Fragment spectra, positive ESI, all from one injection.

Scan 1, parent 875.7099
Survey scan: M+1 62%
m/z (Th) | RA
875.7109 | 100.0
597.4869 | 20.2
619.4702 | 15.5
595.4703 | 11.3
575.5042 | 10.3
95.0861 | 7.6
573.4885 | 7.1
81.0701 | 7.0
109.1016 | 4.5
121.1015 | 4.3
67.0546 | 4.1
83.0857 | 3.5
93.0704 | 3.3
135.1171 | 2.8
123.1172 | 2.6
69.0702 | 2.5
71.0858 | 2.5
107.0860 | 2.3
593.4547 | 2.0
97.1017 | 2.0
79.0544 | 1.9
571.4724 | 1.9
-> Ion C55H96NaO6+, likely [M+Na]+ of C55H96O6; structure open. Likely class: Glycerolipids. It comes off at 19.0 min. CE 27.5.
Peak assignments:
- 875.7109 precursor
- 597.4869 C37H66NaO4+
- 595.4703 C37H64NaO4+
- 593.4547 C37H62NaO4+
- 571.4724 C35H64NaO4+
- 109.1016 C8H13+
- 107.0860 C8H11+
- 97.1017 C7H13+
- 95.0861 C7H11+
- 93.0704 C7H9+
- 83.0857 C6H11+
- 81.0701 C6H9+
- 79.0544 C6H7+
- 71.0858 C5H11+
- 69.0702 C5H9+
- 67.0546 C5H7+

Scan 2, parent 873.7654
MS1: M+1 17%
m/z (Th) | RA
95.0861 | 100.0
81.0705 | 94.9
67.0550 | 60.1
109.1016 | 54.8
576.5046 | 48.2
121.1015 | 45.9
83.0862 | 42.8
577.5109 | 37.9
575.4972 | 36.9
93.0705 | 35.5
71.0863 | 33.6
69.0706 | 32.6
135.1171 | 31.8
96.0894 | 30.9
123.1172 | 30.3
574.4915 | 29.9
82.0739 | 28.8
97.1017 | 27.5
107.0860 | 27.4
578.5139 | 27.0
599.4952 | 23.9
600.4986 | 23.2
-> The ion is C54H101N2O6+. This ion alone may not settle the call. It comes off at 19.0 min. CE 27.5.
Peak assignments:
- 599.4952 C38H65NO4+•
- 577.5109 C36H67NO4+•
- 109.1016 C8H13+
- 107.0860 C8H11+
- 97.1017 C7H13+
- 95.0861 C7H11+
- 93.0705 C7H9+
- 83.0862 C6H11+
- 81.0705 C6H9+
- 71.0863 C5H11+
- 69.0706 C5H9+
- 67.0550 C5H7+

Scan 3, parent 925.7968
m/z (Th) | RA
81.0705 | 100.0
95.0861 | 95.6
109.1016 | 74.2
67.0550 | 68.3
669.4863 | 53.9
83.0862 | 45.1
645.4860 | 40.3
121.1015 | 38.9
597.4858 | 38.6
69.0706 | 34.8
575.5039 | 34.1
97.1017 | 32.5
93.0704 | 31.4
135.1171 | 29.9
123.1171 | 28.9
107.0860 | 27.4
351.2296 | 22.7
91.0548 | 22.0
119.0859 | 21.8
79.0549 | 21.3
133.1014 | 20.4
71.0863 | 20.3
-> The ion is C58H105N2O6+. This ion alone may not settle the call. It comes off at 19.0 min. CE 27.5.
Peak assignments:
- 645.4860 C38H65N2O6+
- 597.4858 C34H65N2O6+
- 575.5039 C32H67N2O6+
- 351.2296 C19H31N2O4+
- 133.1014 C10H13+
- 119.0859 C9H11+
- 109.1016 C8H13+
- 107.0860 C8H11+
- 97.1017 C7H13+
- 95.0861 C7H11+
- 93.0704 C7H9+
- 91.0548 C7H7+
- 83.0862 C6H11+
- 81.0705 C6H9+
- 79.0549 C6H7+
- 71.0863 C5H11+
- 69.0706 C5H9+
- 67.0550 C5H7+

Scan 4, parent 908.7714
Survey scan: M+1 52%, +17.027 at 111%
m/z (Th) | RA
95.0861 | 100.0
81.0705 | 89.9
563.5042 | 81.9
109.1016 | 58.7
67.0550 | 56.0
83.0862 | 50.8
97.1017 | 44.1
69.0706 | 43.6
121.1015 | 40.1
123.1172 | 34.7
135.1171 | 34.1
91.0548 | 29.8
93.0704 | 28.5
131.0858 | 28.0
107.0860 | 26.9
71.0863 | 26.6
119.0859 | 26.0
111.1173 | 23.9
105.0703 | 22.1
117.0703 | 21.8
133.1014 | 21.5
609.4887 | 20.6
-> Lipid: TG 55:7 (C58H98O6, [M+NH4]+). It comes off at 19.0 min. CE 27.5.
Peak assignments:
- 609.4887 C40H65O4+
- 563.5042 C36H67O4+
- 133.1014 C10H13+
- 131.0858 C10H11+
- 119.0859 C9H11+
- 117.0703 C9H9+
- 111.1173 C8H15+
- 109.1016 C8H13+
- 107.0860 C8H11+
- 105.0703 C8H9+
- 97.1017 C7H13+
- 95.0861 C7H11+
- 93.0704 C7H9+
- 91.0548 C7H7+
- 83.0862 C6H11+
- 81.0705 C6H9+
- 71.0863 C5H11+
- 69.0706 C5H9+
- 67.0550 C5H7+

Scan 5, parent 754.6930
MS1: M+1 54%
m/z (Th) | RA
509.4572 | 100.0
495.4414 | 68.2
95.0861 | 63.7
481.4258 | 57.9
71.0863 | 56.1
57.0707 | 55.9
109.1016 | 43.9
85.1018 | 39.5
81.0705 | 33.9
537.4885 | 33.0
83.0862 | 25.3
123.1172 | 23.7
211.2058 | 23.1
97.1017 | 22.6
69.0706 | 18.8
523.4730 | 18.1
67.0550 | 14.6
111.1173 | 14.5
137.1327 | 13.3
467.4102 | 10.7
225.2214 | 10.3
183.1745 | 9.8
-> triacylglycerol; TG 43:0; C46H88O6; [M+NH4]+. It comes off at 19.1 min. CE 27.5.
Peak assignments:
- 537.4885 C34H65O4+
- 523.4730 C33H63O4+
- 509.4572 C32H61O4+
- 495.4414 C31H59O4+
- 481.4258 C30H57O4+
- 467.4102 C29H55O4+
- 225.2214 C15H29O+
- 211.2058 C14H27O+
- 183.1745 C12H23O+
- 137.1327 C10H17+
- 111.1173 C8H15+
- 109.1016 C8H13+
- 97.1017 C7H13+
- 95.0861 C7H11+
- 85.1018 C6H13+
- 83.0862 C6H11+
- 81.0705 C6H9+
- 71.0863 C5H11+
- 69.0706 C5H9+
- 67.0550 C5H7+
- 57.0707 C4H9+

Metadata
Organism: Homo sapiens
Mass spectrometer: Thermo Q Exactive Orbitrap
Material: adipose tissue
Extract: hexane phase (neutral lipids)
Clinical group: healthy
Sample metadata: extraction phase: HEX; chromatography: Reversed phase; Thermo Accucore C18 (150 x 2.1mm,2.6um)
Study: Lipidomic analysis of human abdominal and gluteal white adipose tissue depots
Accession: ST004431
